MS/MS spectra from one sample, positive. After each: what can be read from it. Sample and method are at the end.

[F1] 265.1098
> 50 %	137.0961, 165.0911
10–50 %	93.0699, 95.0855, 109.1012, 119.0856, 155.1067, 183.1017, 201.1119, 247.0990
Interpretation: The ion is best explained as C11H21O5S+. Retention time: 154 s.
Peak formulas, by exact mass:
- 93.0699 C7H9+
- 95.0855 C7H11+
- 109.1012 C8H13+
- 119.0856 C9H11+
- 137.0961 C9H13O+
- 155.1067 C9H15O2+
- 165.0911 C10H13O2+
- 183.1017 C10H15O3+
- 201.1119 C10H17O4+
- 247.0990 C11H19O4S+

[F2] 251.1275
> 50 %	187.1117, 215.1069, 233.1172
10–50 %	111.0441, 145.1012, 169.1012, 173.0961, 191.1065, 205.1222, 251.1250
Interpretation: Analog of parthenolide (C=C1C(=O)OC2C1CCC(C)=CCCC1(C)OC21); mass difference +1.9793, +O -CH2. So [M+H]+ of C14H18O4. Treat the relationship as a lead only. Retention time: 155 s.
Peak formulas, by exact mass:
- 111.0441 C6H7O2+
- 145.1012 C11H13+
- 173.0961 C12H13O+
- 187.1117 C13H15O+
- 191.1065 C12H15O2+
- 205.1222 C13H17O2+
- 215.1069 C14H15O2+
- 233.1172 C14H17O3+
- 251.1250 precursor

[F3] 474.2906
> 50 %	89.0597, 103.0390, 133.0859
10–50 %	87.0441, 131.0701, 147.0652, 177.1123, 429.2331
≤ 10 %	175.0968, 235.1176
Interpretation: Likely formula C20H40O11 ([M+NH4]+, ion C20H44NO11+). Retention time: 159 s.
Peak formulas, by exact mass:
- 87.0441 C4H7O2+
- 89.0597 C4H9O2+
- 103.0390 C4H7O3+
- 131.0701 C6H11O3+
- 133.0859 C6H13O3+
- 147.0652 C6H11O4+
- 175.0968 C8H15O4+
- 177.1123 C8H17O4+
- 235.1176 C10H19O6+
- 429.2331 C18H37O11+
Possible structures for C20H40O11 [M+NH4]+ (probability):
- CCOC(=O)COCCOCCOCCOCCOCCOCCOCCOCCO (in silico) (19%)
- not listed (81%)

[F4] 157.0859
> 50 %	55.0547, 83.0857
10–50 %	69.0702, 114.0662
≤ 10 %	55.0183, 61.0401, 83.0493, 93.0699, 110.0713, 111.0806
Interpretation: Ion formula C8H13O3+; adduct and structure open. Retention time: 160 s.
Peak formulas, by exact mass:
- 55.0183 C3H3O+
- 55.0547 C4H7+
- 69.0702 C5H9+
- 83.0493 C5H7O+
- 83.0857 C6H11+
- 93.0699 C7H9+
- 111.0806 C7H11O+

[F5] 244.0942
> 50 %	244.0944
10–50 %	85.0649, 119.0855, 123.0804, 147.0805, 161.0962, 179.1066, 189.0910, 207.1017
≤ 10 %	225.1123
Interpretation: Ion formula C12H15NNaO3+; adduct and structure open. Likely class: Carboxylic acids and derivatives. Another ion of the same compound would help confirm this. Retention time: 160 s.
Peak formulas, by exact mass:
- 85.0649 C5H9O+
- 119.0855 C9H11+
- 123.0804 C8H11O+
- 147.0805 C10H11O+
- 161.0962 C11H13O+
- 179.1066 C11H15O2+
- 189.0910 C12H13O2+
- 207.1017 C12H15O3+
- 244.0944 precursor

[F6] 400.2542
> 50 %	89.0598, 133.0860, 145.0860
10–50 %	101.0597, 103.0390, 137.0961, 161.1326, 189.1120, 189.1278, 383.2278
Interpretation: Likely formula C17H34O9 ([M+NH4]+, ion C17H38NO9+). Retention time: 163 s.
Peak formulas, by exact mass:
- 89.0598 C4H9O2+
- 101.0597 C5H9O2+
- 103.0390 C4H7O3+
- 133.0860 C6H13O3+
- 137.0961 C9H13O+
- 145.0860 C7H13O3+
- 161.1326 C12H17+
- 189.1120 C9H17O4+
- 189.1278 C13H17O+
- 383.2278 C17H35O9+
Possible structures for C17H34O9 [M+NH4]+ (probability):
- CCOC(=O)CCOCCOCCOCCOCCOCCOCCO (24%)
- OCCOCCOCCOCCOCCOCCOCC1COCCO1 (in silico) (5%)
- not listed (71%)

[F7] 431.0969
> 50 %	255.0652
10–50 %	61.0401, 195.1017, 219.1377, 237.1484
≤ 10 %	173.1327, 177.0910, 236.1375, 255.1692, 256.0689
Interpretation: Likely formula C21H18O10 ([M+H]+, ion C21H19O10+). Retention time: 164 s.
Peak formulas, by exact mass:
- 177.0910 C11H13O2+
- 255.0652 C15H11O4+

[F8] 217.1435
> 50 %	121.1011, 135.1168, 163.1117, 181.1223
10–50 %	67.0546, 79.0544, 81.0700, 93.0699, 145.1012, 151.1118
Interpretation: Likely formula C11H20O4 ([M+H]+, ion C11H21O4+). Retention time: 165 s.
Peak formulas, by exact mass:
- 67.0546 C5H7+
- 79.0544 C6H7+
- 81.0700 C6H9+
- 93.0699 C7H9+
- 121.1011 C9H13+
- 135.1168 C10H15+
- 145.1012 C11H13+
- 151.1118 C10H15O+
- 163.1117 C11H15O+
- 181.1223 C11H17O2+

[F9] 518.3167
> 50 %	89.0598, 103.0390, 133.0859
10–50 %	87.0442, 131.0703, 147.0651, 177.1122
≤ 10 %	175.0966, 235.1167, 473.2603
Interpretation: Likely formula C22H44O12 ([M+NH4]+, ion C22H48NO12+). Retention time: 167 s.
Peak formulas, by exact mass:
- 87.0442 C4H7O2+
- 89.0598 C4H9O2+
- 103.0390 C4H7O3+
- 131.0703 C6H11O3+
- 133.0859 C6H13O3+
- 147.0651 C6H11O4+
- 175.0966 C8H15O4+
- 177.1122 C8H17O4+
- 235.1167 C10H19O6+
- 473.2603 C20H41O12+
Possible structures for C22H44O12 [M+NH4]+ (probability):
- CCOC(=O)COCCOCCOCCOCCOCCOCCOCCOCCOCCO (in silico) (20%)
- COC(=O)CCOCCOCCOCCOCCOCCOCCOCCOCCOCCO (3%)
- not listed (77%)

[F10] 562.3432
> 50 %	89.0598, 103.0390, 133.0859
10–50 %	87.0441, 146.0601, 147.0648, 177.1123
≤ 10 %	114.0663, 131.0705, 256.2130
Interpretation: Likely formula C24H48O13 ([M+NH4]+, ion C24H52NO13+). Likely class: Carboxylic acids and derivatives. Retention time: 174 s.
Peak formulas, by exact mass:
- 87.0441 C4H7O2+
- 89.0598 C4H9O2+
- 103.0390 C4H7O3+
- 131.0705 C6H11O3+
- 133.0859 C6H13O3+
- 147.0648 C6H11O4+
- 177.1123 C8H17O4+
Possible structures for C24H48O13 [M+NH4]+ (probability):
- CCOC(=O)COCCOCCOCCOCCOCCOCCOCCOCCOCCOCCO (in silico) (19%)
- COC(=O)CCOCCOCCOCCOCCOCCOCCOCCOCCOCCOCCO (3%)
- not listed (78%)

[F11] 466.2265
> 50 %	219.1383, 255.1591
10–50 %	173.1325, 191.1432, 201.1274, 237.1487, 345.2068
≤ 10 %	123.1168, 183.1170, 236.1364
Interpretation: Likely formula C20H32O11 ([M+NH4]+, ion C20H36NO11+). Retention time: 178 s.
Peak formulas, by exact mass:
- 123.1168 C9H15+
- 173.1325 C13H17+
- 183.1170 C14H15+
- 191.1432 C13H19O+
- 201.1274 C14H17O+
- 219.1383 C14H19O2+
- 237.1487 C14H21O3+
- 255.1591 C14H23O4+

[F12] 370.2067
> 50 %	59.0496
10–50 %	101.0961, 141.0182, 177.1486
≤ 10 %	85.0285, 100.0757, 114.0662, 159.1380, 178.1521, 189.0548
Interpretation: Likely formula C15H28O9 ([M+NH4]+, ion C15H32NO9+). Likely class: Organooxygen compounds. Retention time: 179 s.
Peak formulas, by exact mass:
- 59.0496 C3H7O+
- 85.0285 C4H5O2+
- 101.0961 C6H13O+
- 141.0182 C6H5O4+
- 159.1380 C9H19O2+
- 177.1486 C9H21O3+

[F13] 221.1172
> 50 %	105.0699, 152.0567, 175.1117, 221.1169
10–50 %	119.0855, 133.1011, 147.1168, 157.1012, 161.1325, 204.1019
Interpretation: Ion formula C13H17O3+; adduct and structure open. Retention time: 179 s.
Peak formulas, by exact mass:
- 105.0699 C8H9+
- 119.0855 C9H11+
- 133.1011 C10H13+
- 147.1168 C11H15+
- 157.1012 C12H13+
- 175.1117 C12H15O+
- 221.1169 precursor

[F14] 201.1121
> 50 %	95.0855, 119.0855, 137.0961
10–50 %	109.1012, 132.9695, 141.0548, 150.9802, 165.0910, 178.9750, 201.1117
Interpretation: Ion formula C10H17O4+; adduct and structure open. May be an in-source fragment. Retention time: 180 s.
Peak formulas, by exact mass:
- 95.0855 C7H11+
- 109.1012 C8H13+
- 119.0855 C9H11+
- 137.0961 C9H13O+
- 141.0548 C7H9O3+
- 165.0910 C10H13O2+
- 201.1117 precursor

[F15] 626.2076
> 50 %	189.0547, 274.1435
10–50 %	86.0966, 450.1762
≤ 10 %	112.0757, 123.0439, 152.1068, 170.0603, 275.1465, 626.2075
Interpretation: Likely formula C28H35NO15 ([M+H]+, ion C28H36NO15+). Retention time: 187 s.
Peak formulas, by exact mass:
- 86.0966 C5H12N+
- 152.1068 C9H14NO+
- 189.0547 C11H9O3+
- 274.1435 C16H20NO3+
- 450.1762 C22H28NO9+
- 626.2075 precursor

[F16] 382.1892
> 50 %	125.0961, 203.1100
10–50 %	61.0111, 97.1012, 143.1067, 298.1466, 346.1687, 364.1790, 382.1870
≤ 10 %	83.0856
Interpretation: Tentative composition C16H32NO7S+. Retention time: 191 s.
Peak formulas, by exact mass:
- 61.0111 C2H5S+
- 83.0856 C6H11+
- 97.1012 C7H13+
- 125.0961 C8H13O+
- 143.1067 C8H15O2+
- 203.1100 C10H19O2S+
- 298.1466 C15H24NO3S+
- 346.1687 C16H28NO5S+
- 364.1790 C16H30NO6S+
- 382.1870 precursor

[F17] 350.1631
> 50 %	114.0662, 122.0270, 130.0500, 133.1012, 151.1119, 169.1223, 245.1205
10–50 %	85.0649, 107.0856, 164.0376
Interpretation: Likely formula C15H27NO6S ([M+H]+, ion C15H28NO6S+). Likely class: Carboxylic acids and derivatives. Retention time: 192 s.
Peak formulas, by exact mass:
- 85.0649 C5H9O+
- 107.0856 C8H11+
- 122.0270 C3H8NO2S+
- 130.0500 C5H8NO3+
- 133.1012 C10H13+
- 151.1119 C10H15O+
- 164.0376 C5H10NO3S+
- 169.1223 C10H17O2+
- 245.1205 C12H21O3S+

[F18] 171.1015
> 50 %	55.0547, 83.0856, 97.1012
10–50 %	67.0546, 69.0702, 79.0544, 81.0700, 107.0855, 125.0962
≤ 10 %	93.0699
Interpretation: Ion formula C9H15O3+; adduct and structure open. Retention time: 194 s.
Peak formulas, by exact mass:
- 55.0547 C4H7+
- 67.0546 C5H7+
- 69.0702 C5H9+
- 79.0544 C6H7+
- 81.0700 C6H9+
- 83.0856 C6H11+
- 93.0699 C7H9+
- 97.1012 C7H13+
- 107.0855 C8H11+
- 125.0962 C8H13O+

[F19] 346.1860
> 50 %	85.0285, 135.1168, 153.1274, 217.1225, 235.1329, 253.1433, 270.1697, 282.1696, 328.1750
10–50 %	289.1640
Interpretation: Ion formula C16H28NO7+; adduct and structure open. Retention time: 194 s.
Peak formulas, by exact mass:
- 85.0285 C4H5O2+
- 135.1168 C10H15+
- 153.1274 C10H17O+
- 217.1225 C14H17O2+
- 235.1329 C14H19O3+
- 253.1433 C14H21O4+
- 270.1697 C14H24NO4+
- 282.1696 C15H24NO4+
- 289.1640 C14H25O6+
- 328.1750 C16H26NO6+

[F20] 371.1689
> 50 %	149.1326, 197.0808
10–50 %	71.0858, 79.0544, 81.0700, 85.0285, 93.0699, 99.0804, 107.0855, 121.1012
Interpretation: Ion formula C18H27O8+; adduct and structure open. Another ion of the same compound would help confirm this. Retention time: 198 s.
Peak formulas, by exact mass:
- 71.0858 C5H11+
- 79.0544 C6H7+
- 81.0700 C6H9+
- 85.0285 C4H5O2+
- 93.0699 C7H9+
- 99.0804 C6H11O+
- 107.0855 C8H11+
- 121.1012 C9H13+
- 149.1326 C11H17+
- 197.0808 C10H13O4+

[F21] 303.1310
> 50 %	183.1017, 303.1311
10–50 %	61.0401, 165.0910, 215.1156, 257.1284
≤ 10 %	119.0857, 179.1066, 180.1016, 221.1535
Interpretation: Ion formula C14H20N2NaO4+; adduct and structure open. Likely class: Carboxylic acids and derivatives. Another ion of the same compound would help confirm this. Retention time: 200 s.
Peak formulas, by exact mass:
- 119.0857 C9H11+
- 165.0910 C10H13O2+
- 179.1066 C11H15O2+
- 180.1016 C10H14NO2+
- 183.1017 C10H15O3+
- 215.1156 C11H16N2NaO+
- 303.1311 precursor

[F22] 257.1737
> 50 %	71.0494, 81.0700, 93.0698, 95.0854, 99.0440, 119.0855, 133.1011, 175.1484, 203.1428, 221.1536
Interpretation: Ion formula C14H25O4+; adduct and structure open. Retention time: 202 s.
Peak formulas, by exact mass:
- 71.0494 C4H7O+
- 81.0700 C6H9+
- 93.0698 C7H9+
- 95.0854 C7H11+
- 99.0440 C5H7O2+
- 119.0855 C9H11+
- 133.1011 C10H13+
- 175.1484 C13H19+
- 203.1428 C14H19O+
- 221.1536 C14H21O2+

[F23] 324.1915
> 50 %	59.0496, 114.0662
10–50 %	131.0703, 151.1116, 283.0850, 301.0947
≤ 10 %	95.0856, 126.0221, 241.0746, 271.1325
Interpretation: Ion formula C16H26N3O4+; adduct and structure open. Another ion of the same compound would help confirm this. Retention time: 202 s.
Peak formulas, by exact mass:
- 59.0496 C3H7O+
- 95.0856 C7H11+
- 114.0662 C4H8N3O+
- 131.0703 C6H11O3+
- 151.1116 C10H15O+

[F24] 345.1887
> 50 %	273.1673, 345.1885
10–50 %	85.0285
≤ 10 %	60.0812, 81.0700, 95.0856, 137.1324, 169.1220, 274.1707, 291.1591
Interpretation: Likely formula C15H30O7 ([M+Na]+, ion C15H30NaO7+). Likely class: Organooxygen compounds. Another ion of the same compound would help confirm this. Retention time: 204 s.
Peak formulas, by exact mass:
- 81.0700 C6H9+
- 85.0285 C4H5O2+
- 95.0856 C7H11+
- 137.1324 C10H17+
- 169.1220 C10H17O2+
- 273.1673 C12H26NaO5+
- 345.1885 precursor

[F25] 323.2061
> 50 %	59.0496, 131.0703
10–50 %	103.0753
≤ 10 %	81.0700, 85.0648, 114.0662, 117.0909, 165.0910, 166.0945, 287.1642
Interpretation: Likely formula C15H30O7 ([M+H]+, ion C15H31O7+). Likely class: Organooxygen compounds. Retention time: 204 s.
Peak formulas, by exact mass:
- 59.0496 C3H7O+
- 103.0753 C5H11O2+
- 117.0909 C6H13O2+
- 131.0703 C6H11O3+
- 165.0910 C10H13O2+
Possible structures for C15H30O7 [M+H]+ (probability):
- CC(O)COC(C)COC(C)COC(C)COC(C)C(=O)O (in silico) (16%)
- CC(O)COC(C)COC(C)COC(C)COCCC(=O)O (3%)
- not listed (81%)

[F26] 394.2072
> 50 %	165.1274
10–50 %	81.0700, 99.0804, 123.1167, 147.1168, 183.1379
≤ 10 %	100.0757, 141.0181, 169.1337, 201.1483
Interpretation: Likely formula C17H28O9 ([M+NH4]+, ion C17H32NO9+). Retention time: 205 s.
Peak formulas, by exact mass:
- 81.0700 C6H9+
- 99.0804 C6H11O+
- 123.1167 C9H15+
- 141.0181 C6H5O4+
- 147.1168 C11H15+
- 165.1274 C11H17O+
- 183.1379 C11H19O2+
- 201.1483 C11H21O3+

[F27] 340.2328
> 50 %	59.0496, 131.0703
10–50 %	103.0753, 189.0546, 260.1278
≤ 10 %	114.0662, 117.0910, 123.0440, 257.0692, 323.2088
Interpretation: Likely formula C15H30O7 ([M+NH4]+, ion C15H34NO7+). Retention time: 206 s.
Peak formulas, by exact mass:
- 59.0496 C3H7O+
- 103.0753 C5H11O2+
- 117.0910 C6H13O2+
- 123.0440 C7H7O2+
- 131.0703 C6H11O3+
Possible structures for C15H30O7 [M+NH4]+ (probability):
- CC(O)COC(C)COC(C)COC(C)COC(C)C(=O)O (in silico) (13%)
- not listed (87%)

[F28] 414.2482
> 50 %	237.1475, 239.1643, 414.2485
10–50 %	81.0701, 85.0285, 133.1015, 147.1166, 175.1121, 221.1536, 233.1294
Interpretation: Ion formula C21H36NO7+; adduct and structure open. Retention time: 212 s.
Peak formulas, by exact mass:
- 81.0701 C6H9+
- 85.0285 C4H5O2+
- 133.1015 C10H13+
- 147.1166 C11H15+
- 175.1121 C12H15O+
- 221.1536 C14H21O2+
- 237.1475 C14H21O3+
- 239.1643 C14H23O3+
- 414.2485 precursor

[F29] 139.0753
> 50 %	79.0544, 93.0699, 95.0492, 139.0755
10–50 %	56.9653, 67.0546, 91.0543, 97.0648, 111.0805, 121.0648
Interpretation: Ion formula C8H11O2+; adduct and structure open. Retention time: 214 s.
Peak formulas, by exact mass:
- 67.0546 C5H7+
- 79.0544 C6H7+
- 91.0543 C7H7+
- 93.0699 C7H9+
- 95.0492 C6H7O+
- 97.0648 C6H9O+
- 111.0805 C7H11O+
- 121.0648 C8H9O+
- 139.0755 precursor

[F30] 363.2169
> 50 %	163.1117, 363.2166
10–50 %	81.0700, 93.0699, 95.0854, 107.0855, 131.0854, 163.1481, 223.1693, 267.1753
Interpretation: Tentative composition C21H31O5+. Retention time: 217 s.
Peak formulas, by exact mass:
- 81.0700 C6H9+
- 93.0699 C7H9+
- 95.0854 C7H11+
- 107.0855 C8H11+
- 131.0854 C10H11+
- 163.1117 C11H15O+
- 163.1481 C12H19+
- 223.1693 C14H23O2+
- 267.1753 C19H23O+
- 363.2166 precursor

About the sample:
Species: Homo sapiens
MS platform: Q Exactive
Method: C18 RP-UHPLC, positive mode, Q Exactive
Material: urine
Study: IIN - Seed Urine Data
